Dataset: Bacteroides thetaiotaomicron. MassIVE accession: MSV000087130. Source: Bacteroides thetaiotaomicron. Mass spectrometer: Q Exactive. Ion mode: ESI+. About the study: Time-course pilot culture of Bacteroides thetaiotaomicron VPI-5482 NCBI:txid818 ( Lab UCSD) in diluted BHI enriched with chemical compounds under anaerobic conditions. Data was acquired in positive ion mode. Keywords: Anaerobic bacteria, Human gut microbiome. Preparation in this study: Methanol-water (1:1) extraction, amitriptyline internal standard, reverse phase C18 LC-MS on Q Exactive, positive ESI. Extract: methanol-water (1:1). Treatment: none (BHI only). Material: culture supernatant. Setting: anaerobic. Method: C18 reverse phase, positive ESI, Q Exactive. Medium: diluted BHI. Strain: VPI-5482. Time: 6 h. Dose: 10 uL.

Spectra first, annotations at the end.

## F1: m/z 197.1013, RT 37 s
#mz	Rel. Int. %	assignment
179.0906	100	C6H12N4NaO+ (H2O lost)
138.0527	54	C5H9NNaO2+ (CH5N3 lost)
137.0688	50	C5H10N2NaO+ (CH4N2O lost)
80.9481	40
180.0746	34	C6H11N3NaO2+ (NH3 lost)
197.1012	20	C6H14N4NaO2+ (precursor)
162.0640	15
## F2: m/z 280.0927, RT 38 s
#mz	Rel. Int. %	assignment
221.0189	100	C5H11NaO6P+ (*CCOP(=O)([O-])OCC(O)CO)
104.1071	80	C5H14NO+ choline
280.0924	49	C8H20NNaO6P+ (precursor)
86.0966	15	C5H12N+
164.0296	7
164.9304	5
## F3: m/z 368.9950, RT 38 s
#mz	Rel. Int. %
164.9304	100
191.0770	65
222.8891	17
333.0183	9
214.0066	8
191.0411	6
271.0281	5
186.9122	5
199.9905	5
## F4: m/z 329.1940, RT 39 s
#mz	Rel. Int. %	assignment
329.1937	100	C13H25N6O4+ (precursor)
175.1193	49	C6H15N4O2+
70.0656	47	C4H8N+
127.0868	27	C6H11N2O+
203.0529	22
116.0708	13	C5H10NO2+
60.0562	12
80.9482	10
158.0927	10	C6H12N3O2+
215.1143	9	C8H15N4O3+
155.0817	8	C7H11N2O2+
114.1028	8	C5H12N3+
312.1670	7	C13H22N5O4+ (NH3 lost)
112.0870	6	C5H10N3+
## F5: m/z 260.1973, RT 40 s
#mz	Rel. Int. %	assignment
84.0810	100	C5H10N+
129.1023	36	C6H13N2O+
86.0966	33	C5H12N+
147.1129	32	C6H15N2O2+
260.1971	30	C12H26N3O3+ (precursor)
147.0765	23	C5H11N2O3+
130.0863	17	C6H12NO2+
130.0500	13	C5H8NO3+
243.1706	12	C12H23N2O3+ (NH3 lost)
101.1074	5	C5H13N2+
## F6: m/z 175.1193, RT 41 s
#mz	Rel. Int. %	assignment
72.0811	100	C4H10N+
70.0655	46	C4H8N+
60.0561	34
175.1193	34	C6H15N4O2+ (precursor)
116.0707	31	C5H10NO2+ (CH5N3 lost)
129.1023	25
118.0863	21
130.0976	11	C5H12N3O+ (CH3NO lost)
158.0926	11	C6H12N3O2+ (NH3 lost)
55.0548	4
## F7: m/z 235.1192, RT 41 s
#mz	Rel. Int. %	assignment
235.1192	100	C11H15N4O2+ (precursor)
110.0714	24	C5H8N3+
70.0655	10	C4H8N+
162.1028	7	C9H12N3+ (C2H3NO2 lost)
74.0604	6
166.0613	5	C7H8N3O2+ (C4H7N lost)
207.1243	4	C10H15N4O+ (CO lost)
118.0863	4
148.0606	3
60.0449	3
82.0528	2
217.1088	2	C11H13N4O+ (H2O lost)
86.0966	2
138.0663	1	C6H8N3O+ (C5H7NO lost)
## F8: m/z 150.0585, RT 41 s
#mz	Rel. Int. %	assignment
56.0500	100	C3H6N+ (C2H6O2S lost)
104.0529	93	C4H10NS+ (CH2O2 lost)
133.0318	70	C5H9O2S+ (NH3 lost)
61.0111	33	C2H5S+ (C3H7NO2 lost)
102.0550	28	C4H8NO2+ (CH4S lost)
87.0264	11	C4H7S+ (CH5NO2 lost)
150.0584	11	C5H12NO2S+ (precursor)
74.0603	8	C3H8NO+ (C2H4OS lost)
74.0239	4	C2H4NO2+ (C3H8S lost)
## F9: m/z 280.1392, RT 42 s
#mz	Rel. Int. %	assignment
262.1288	100	C11H20NO6+ (H2O lost)
216.1234	54	C10H18NO4+ (CH2O2 + H2O lost)
244.1183	48	C11H18NO5+ (2 H2O lost)
72.0811	25	C4H10N+
118.0863	24	C5H12NO2+
130.0864	15	C6H12NO2+
234.1340	12	C10H20NO5+ (CH2O2 lost)
198.1127	12	C10H16NO3+ (CH6O4 lost)
84.0810	10	C5H10N+
127.0391	8
97.0285	6	C5H5O2+
196.0970	5	C10H14NO3+ (CH8O4 lost)
102.0915	5	C5H12NO+
221.0188	5
## F10: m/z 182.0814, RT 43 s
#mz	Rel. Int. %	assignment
136.0758	100	C8H10NO+ (CH2O2 lost)
165.0548	42	C9H9O3+ (NH3 lost)
123.0441	37	C7H7O2+ (C2H5NO lost)
119.0493	23	C8H7O+ (CH5NO2 lost)
147.0441	21	C9H7O2+ (H2O + NH3 lost)
91.0543	8	C7H7+ (C2H5NO3 lost)
182.0810	4	C9H12NO3+ (precursor)
## F11: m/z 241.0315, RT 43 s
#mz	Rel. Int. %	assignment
151.9837	100	C3H6NO2S2+ (C3H7NO2 lost)
120.0116	75	C3H6NO2S+
122.0272	42	C3H8NO2S+
74.0240	34	C2H4NO2+
241.0315	33	C6H13N2O4S2+ (precursor)
74.0062	10	C2H4NS+
153.9994	10	C3H8NO2S2+ (C3H5NO2 lost)
195.0260	8	C5H11N2O2S2+ (CH2O2 lost)
177.9993	8	C5H8NO2S2+ (CH5NO2 lost)
## F12: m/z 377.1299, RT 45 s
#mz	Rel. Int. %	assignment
133.0610	100	C4H9N2O3+
217.0823	50	C8H13N2O5+
245.0773	36	C9H13N2O6+
102.0551	34	C4H8NO2+
84.0446	25	C4H6NO+
182.0451	22	C8H8NO4+
87.0555	21	C3H7N2O+
70.0292	15	C3H4NO+
130.0501	14	C5H8NO3+
199.0716	13	C8H11N2O4+
227.0666	9	C9H11N2O5+
172.0608	7	C7H10NO4+
244.0933	7	C9H14N3O5+
154.0504	6	C7H8NO3+
## F13: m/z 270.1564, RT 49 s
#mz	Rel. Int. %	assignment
270.1564	100	C11H20N5O3+ (precursor)
211.1080	91	C10H15N2O3+ (CH5N3 lost)
210.1240	12	C10H16N3O2+ (CH4N2O lost)
183.1130	4	C9H15N2O2+ (C2H5N3O lost)
253.1300	4	C11H17N4O3+ (NH3 lost)
165.1025	4	C9H13N2O+
## F14: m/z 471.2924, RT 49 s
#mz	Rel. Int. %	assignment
244.1295	100	C10H18N3O4+
70.0655	38	C4H8N+
147.0766	37	C5H11N2O3+
129.1023	26	C6H13N2O+
84.0810	9	C5H10N+
227.1029	9	C10H15N2O4+
130.0500	9	C5H8NO3+
471.2930	6	C21H39N6O6+ (precursor)
## F15: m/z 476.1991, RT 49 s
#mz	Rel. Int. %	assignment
187.1079	100	C8H15N2O3+
244.0931	36	C9H14N3O5+
227.0667	27	C9H11N2O5+
215.1030	26	C9H15N2O4+
129.1023	21	C6H13N2O+
72.0812	19	C4H10N+
133.0609	16	C4H9N2O3+
84.0446	15	C4H6NO+
84.0810	14	C5H10N+
102.0551	12	C4H8NO2+
70.0655	12	C4H8N+
86.0966	11	C5H12N+
262.1036	9	C9H16N3O6+
226.0825	9	C9H12N3O4+
## F16: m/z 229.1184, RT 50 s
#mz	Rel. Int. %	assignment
183.1131	100	C9H15N2O2+ (CH2O2 lost)
72.0812	97	C4H10N+
84.0446	75	C4H6NO+
118.0864	59	C5H12NO2+
212.1480	36
70.0655	14	C4H8N+
86.0966	14	C5H12N+
229.1184	14	C10H17N2O4+ (precursor)
138.0915	10	C8H12NO+ (C2H5NO3 lost)
155.1181	9	C8H15N2O+ (C2H2O3 lost)
184.1530	7
84.0810	6	C5H10N+
128.0904	4
127.0867	4	C6H11N2O+
## F17: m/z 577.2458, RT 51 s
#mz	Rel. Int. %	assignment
72.0812	100	C4H10N+
217.0823	46	C8H13N2O5+
244.0932	32	C9H14N3O5+
227.0667	25	C9H11N2O5+
229.1187	18	C10H17N2O4+
133.0610	17	C4H9N2O3+
171.0766	17	C7H11N2O3+
189.0872	15	C7H13N2O4+
316.1512	13	C13H22N3O6+
201.1235	12	C9H17N2O3+
70.0656	11	C4H8N+
74.0604	10	C3H8NO+
84.0446	9	C4H6NO+
129.0660	9	C5H9N2O2+
## F18: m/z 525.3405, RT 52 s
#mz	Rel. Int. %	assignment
341.2190	100	C16H29N4O4+
70.0656	71	C4H8N+
244.1660	56	C11H22N3O3+
129.1024	27	C6H13N2O+
84.0810	19	C5H10N+
147.1130	18	C6H15N2O2+
157.1339	16	C8H17N2O+
226.1555	16	C11H20N3O2+
86.0967	13	C5H12N+
130.0865	9	C6H12NO2+
98.0601	9	C5H8NO+
126.0552	8	C6H8NO2+
213.1239	6	C10H17N2O3+
323.2086	6	C16H27N4O3+
## F19: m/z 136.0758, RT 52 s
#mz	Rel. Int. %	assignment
91.0543	100	C7H7+ (CH3NO lost)
136.0757	67	C8H10NO+ (precursor)
119.0493	61	C8H7O+ (NH3 lost)
118.0653	4	C8H8N+ (H2O lost)
## F20: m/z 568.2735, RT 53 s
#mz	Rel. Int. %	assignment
127.0867	100	C6H11N2O+
70.0655	81	C4H8N+
244.1295	39	C10H18N3O4+
155.0816	36	C7H11N2O2+
147.0765	15	C5H11N2O3+
414.1989	8	C17H28N5O7+
86.0602	8	C4H8NO+
171.0766	6	C7H11N2O3+
268.1295	6	C12H18N3O4+
250.1189	6	C12H16N3O3+
568.2730	4	C24H38N7O9+ (precursor)
227.1030	4	C10H15N2O4+

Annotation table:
F1 (197.1013): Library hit: Arginine; C6H14N4O2; [M+Na]+; N=C(N)NCCCC(N)C(=O)O. Compound class: Carboxylic acids and derivatives.
F2 (280.0927): [M+Na]+ of C8H20NO6P: Glycero-3-phosphocholine, C[N+](C)(C)CCOP(=O)([O-])OCC(O)CO. Likely class: Glycerophospholipids.
Ranked candidates for C8H20NO6P [M+Na]+: Glycero-3-phosphocholine, C[N+](C)(C)CCOP(=O)([O-])OCC(O)CO, p=98% | none of these, p=2%
F3 (368.9950): No confident match or formula.
F4 (329.1940): Ion C13H25N6O4+, likely [M+H]+ of C13H24N6O4; structure open. Likely class: Polypeptides. Estimated probability 0.94.
Ranked candidates for C13H24N6O4 [M+H]+: H-Gly-Pro-Arg-OH, NCC(=O)N1CCCC1C(=O)NC(CCCN=C(N)N)C(=O)O, p=42% | prolylglycylarginine, NC(N)=NCCCC(NC(=O)CNC(=O)C1CCCN1)C(=O)O, p=4% | none of these, p=54%
F5 (260.1973): [M+H]+ of C12H25N3O3: H-Lys-Leu-OH, CC(C)CC(NC(=O)C(N)CCCCN)C(=O)O, or an isomer much like it. Estimated probability 0.93.
Ranked candidates for C12H25N3O3 [M+H]+: H-Lys-Leu-OH, CC(C)CC(NC(=O)C(N)CCCCN)C(=O)O, p=28% | Lysyl-Isoleucine, CCC(C)C(NC(=O)C(N)CCCCN)C(=O)O, p=4% | none of these, p=68%
F6 (175.1193): C6H14N4O2, [M+H]+: Arginine or an isomer (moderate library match). C(CCNC(=N)N)C(N)C(=O)O. (Carboxylic acids and derivatives) Possibly an in-source product of F4.
F7 (235.1192): Tentative: Cyclo(his-pro) (C11H14N4O2, [M+H]+), O=C1NC(Cc2cnc[nH]2)C(=O)N2CCCC12, or a close isomer.
F8 (150.0585): [M+H]+ of Methionine (C5H11NO2S); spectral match. CSCCC(N)C(=O)O
F9 (280.1392): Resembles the [M+H]+ spectrum of a known compound (CC(C)(C)C(N)C(=O)OCC(=O)C(O)C(O)C(O)CO, m/z 294.1547); the precursor differs by -CH2. (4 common, 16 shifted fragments) Likely C11H21NO7, observed as [M+H]+. Suggests one CH2 fewer (demethylated form or lower homolog). The link is tentative.
F10 (182.0814): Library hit: Tyrosine; C9H11NO3; [M+H]+; NC(Cc1ccc(O)cc1)C(=O)O.
F11 (241.0315): C6H12N2O4S2, seen as [M+H]+. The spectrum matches Cystine, OC(=O)C(N)CSSCC(N)C(=O)O (MSI level 2). (Organic acids and derivatives > Carboxylic acids and derivatives)
F12 (377.1299): Ion C13H21N4O9+, likely [M+H]+ of C13H20N4O9; structure open. Estimated probability 0.99.
Ranked candidates for C13H20N4O9 [M+H]+: Asp-Glu-Asn, NC(=O)CC(NC(=O)C(CCC(=O)O)NC(=O)C(N)CC(=O)O)C(=O)O, p=46% | Glu-Asp-Asn, NC(=O)CC(NC(=O)C(CC(=O)O)NC(=O)C(N)CCC(=O)O)C(=O)O, p=3% | none of these, p=51%
F13 (270.1564): Ion C11H20N5O3+, likely [M+H]+ of C11H19N5O3; structure open. Likely class: Carboxylic acids and derivatives.
F14 (471.2924): Ion formula C21H39N6O6+; adduct and structure open. Likely class: Carboxylic acids and derivatives.
F15 (476.1991): Ion C18H30N5O10+, likely [M+H]+ of C18H29N5O10; structure open. Estimated probability 0.98.
Ranked candidates for C18H29N5O10 [M+H]+: CC(C)C(NC(=O)C(N)CC(=O)O)C(=O)NC(CCC(=O)O)C(=O)NC(CC(N)=O)C(=O)O (in silico), p=20% | none of these, p=80%
F16 (229.1184): Ion formula C10H17N2O4+; adduct and structure open. Likely class: Carboxylic acids and derivatives. Estimated probability 1.00. Co-elutes with F17, which gives this ion as a fragment: possibly formed in the source.
F17 (577.2458): Ion C22H37N6O12+, likely [M+H]+ of C22H36N6O12; structure open. Likely class: Carboxylic acids and derivatives.
Ranked candidates for C22H36N6O12 [M+H]+: CC(C)C(NC(=O)C(CC(=O)O)NC(=O)C(N)C(C)O)C(=O)NC(CCC(=O)O)C(=O)NC(CC(N)=O)C(=O)O (in silico), p=10% | none of these, p=90%
F18 (525.3405): Ion C25H45N6O6+, likely [M+H]+ of C25H44N6O6; structure open. Likely class: Polypeptides.
Ranked candidates for C25H44N6O6 [M+H]+: CCC(C)C(NC(=O)C(C)N)C(=O)N1CCCC1C(=O)N1CCCC1C(=O)NC(CCCCN)C(=O)O (in silico), p=15% | CC(C)CC(NC(=O)C(C)N)C(=O)N1CCCC1C(=O)N1CCCC1C(=O)NC(CCCCN)C(=O)O (in silico), p=9% | none of these, p=76%
F19 (136.0758): Ion formula C8H10NO+; adduct and structure open. May be an in-source fragment.
F20 (568.2735): Ion C24H38N7O9+, likely [M+H]+ of C24H37N7O9; structure open. Likely class: Polypeptides. Estimated probability 0.98.
Ranked candidates for C24H37N7O9 [M+H]+: CC(NC(=O)C1CCCN1C(=O)CNC(=O)C1CC(O)CN1C(=O)C1CCCN1C(=O)CN)C(=O)NCC(=O)O (in silico), p=18% | none of these, p=82%
